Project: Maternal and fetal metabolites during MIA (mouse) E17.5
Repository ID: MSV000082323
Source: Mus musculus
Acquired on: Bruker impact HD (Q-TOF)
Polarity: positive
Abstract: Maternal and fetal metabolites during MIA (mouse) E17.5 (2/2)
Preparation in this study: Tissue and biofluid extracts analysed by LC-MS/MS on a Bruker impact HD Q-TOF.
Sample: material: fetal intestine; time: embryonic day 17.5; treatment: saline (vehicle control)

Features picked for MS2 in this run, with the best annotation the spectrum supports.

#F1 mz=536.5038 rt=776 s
250.2545 : 9% (C17H32N+)
262.2536 : 100% (C18H32N+)
263.2582 : 21%
264.2669 : 6%
280.2629 : 22% (C18H34NO+)
282.2770 : 3%
500.4842 : 9% (C34H62NO+ loss of 2 H2O)
518.4943 : 79% (C34H64NO2+ loss of H2O)
519.4951 : 22%
520.4934 : 4%
Assignment: Ion C34H66NO3+, likely [M+H]+ of C34H65NO3; structure open. Likely class: Sphingolipids. (p = 1.00)

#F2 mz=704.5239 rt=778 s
125.0005 : 4% (C2H6O4P+)
184.0742 : 100% (C5H15NO4P+)
185.0766 : 4%
702.5330 : 5%
704.5175 : 34% (C38H75NO8P+ (precursor))
Assignment: [M+H]+ of PC 30:1, C38H74NO8P (rule-based lipid annotation).

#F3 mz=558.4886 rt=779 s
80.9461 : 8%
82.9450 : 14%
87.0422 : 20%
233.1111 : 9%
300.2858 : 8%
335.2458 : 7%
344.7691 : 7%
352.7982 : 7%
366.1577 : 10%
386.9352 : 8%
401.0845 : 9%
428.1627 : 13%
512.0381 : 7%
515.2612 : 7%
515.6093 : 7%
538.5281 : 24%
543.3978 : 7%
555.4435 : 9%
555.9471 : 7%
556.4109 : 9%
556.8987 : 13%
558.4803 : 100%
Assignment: Not annotated.

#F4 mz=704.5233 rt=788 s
125.0006 : 4%
184.0736 : 100% (C5H15NO4P+)
185.0787 : 8%
339.2922 : 12% (C24H37N+•)
364.2627 : 4%
561.5267 : 4% (C37H69O3+)
702.5404 : 4%
704.5254 : 29% (C38H75NO8P+ (precursor))
Assignment: [M+H]+ of PC 30:1, C38H74NO8P (rule-based lipid annotation). Sum composition; the individual chains are not resolved.

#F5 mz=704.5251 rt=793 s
95.0854 : 3%
109.1002 : 5%
135.1157 : 5%
184.0740 : 100% (C5H15NO4P+)
186.0836 : 3%
313.2762 : 19% (C22H35N+•)
339.2879 : 28%
340.2889 : 13%
364.2630 : 9%
390.2816 : 8%
391.2852 : 5%
462.3037 : 4%
561.5248 : 12% (C37H69O3+)
562.5397 : 10%
702.0054 : 5%
702.5458 : 16%
704.5172 : 42% (C38H75NO8P+ (precursor))
Assignment: [M+H]+ of PC 30:1, C38H74NO8P (rule-based lipid annotation). Only the total of carbons and double bonds is known.

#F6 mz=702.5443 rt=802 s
81.0740 : 4%
95.0865 : 4%
107.0889 : 4%
124.9990 : 6%
135.1164 : 4% (C10H15+)
184.0740 : 100% (C5H15NO4P+)
185.0758 : 8%
186.0798 : 3%
279.2695 : 6% (C19H35O+)
311.2576 : 6% (C19H35O3+)
313.2741 : 17% (C19H37O3+)
314.2618 : 3%
339.2916 : 28% (C21H39O3+)
340.2964 : 6%
364.2619 : 20% (C18H39NO4P+)
390.2799 : 12%
561.5220 : 11%
562.5334 : 6% (C33H73NO3P+)
698.9620 : 21%
699.4624 : 13%
699.9547 : 6%
702.5405 : 31% (C39H77NO7P+ (precursor))
Assignment: The ion is C39H77NO7P+. Likely class: Glycerophospholipids. (p = 0.90)

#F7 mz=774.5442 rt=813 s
81.0694 : 9% (C6H9+)
120.9670 : 10%
131.0387 : 7%
159.1194 : 6%
164.0082 : 6%
184.0759 : 19% (C12H10NO+)
385.2765 : 64%
386.2751 : 14%
390.2791 : 23%
391.2809 : 14%
508.2898 : 13%
612.5894 : 9%
629.5580 : 7%
630.5453 : 11% (C40H72NO4+)
633.5191 : 19%
634.5264 : 6%
770.5098 : 13%
770.5659 : 6%
771.5132 : 32%
772.5092 : 20%
772.5650 : 8%
774.5463 : 100% (C45H77NO7P+ (precursor))
Assignment: The ion is C45H77NO7P+. Likely class: Glycerophospholipids. (p = 0.99)

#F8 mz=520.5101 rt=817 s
252.2758 : 6%
264.2690 : 100% (C18H34N+)
265.2728 : 17%
282.2824 : 23%
490.4979 : 3%
502.5049 : 8%
518.3457 : 4%
520.5110 : 66% (C34H66NO2+ (precursor))
Assignment: The ion is C34H66NO2+. Another ion of the same compound would help confirm this. (p = 0.93)

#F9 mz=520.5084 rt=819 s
252.2692 : 13% (C17H34N+)
256.2611 : 4%
264.2142 : 3%
264.2693 : 100% (C18H34N+)
265.2691 : 9%
282.2803 : 24% (C18H36NO+)
502.5000 : 10% (C34H64NO+ loss of H2O)
517.3400 : 4%
520.5099 : 68% (C34H66NO2+ (precursor))
Assignment: Lipid: Cer 18:1;O2/16:0 (C34H67NO3, [M+H-H2O]+).

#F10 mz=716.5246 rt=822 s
87.0436 : 8% (C4H7O2+)
117.0974 : 5%
121.1025 : 5%
135.1225 : 4%
164.0104 : 13% (C4H7NO4P+)
184.0744 : 13% (C5H15NO4P+)
189.0721 : 7%
200.1202 : 4%
266.2613 : 4%
306.2183 : 4% (C15H33NO3P+)
308.2957 : 9% (C20H38NO+)
311.2650 : 6%
339.2927 : 4%
394.1703 : 4%
575.5026 : 100% (C37H67O4+)
576.5101 : 40% (C33H71NO4P+)
577.5206 : 15% (C37H69O4+)
712.4875 : 11%
713.4982 : 14%
714.4294 : 4%
714.5035 : 7%
716.5332 : 35%
Assignment: The ion is C39H75NO8P+. Likely class: Glycerophospholipids. (p = 0.98)

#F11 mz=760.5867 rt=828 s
124.9998 : 5% (C2H6O4P+)
184.0739 : 100% (C5H15NO4P+)
185.0749 : 6%
756.9995 : 9%
757.4954 : 6%
758.5717 : 16%
760.5844 : 21% (C42H83NO8P+ (precursor))
Assignment: [M+H]+ of PC 34:1, C42H82NO8P (rule-based lipid annotation).

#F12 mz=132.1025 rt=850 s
86.0972 : 100% (C5H12N+ loss of CH2O2)
111.0220 : 18%
116.9684 : 16%
120.0282 : 21%
121.9644 : 27%
132.1023 : 68% (C6H14NO2+ (precursor))
Assignment: Ion C6H14NO2+, likely [M+H]+ of C6H13NO2; structure open. Likely class: Carboxylic acids and derivatives. (p = 0.99).
Structure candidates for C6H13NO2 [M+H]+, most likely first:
  0.09 Leucine, CC(C)CC(N)C(=O)O
  0.04 Isoleucine, CCC(C)C(N)C(=O)O
  0.87 other
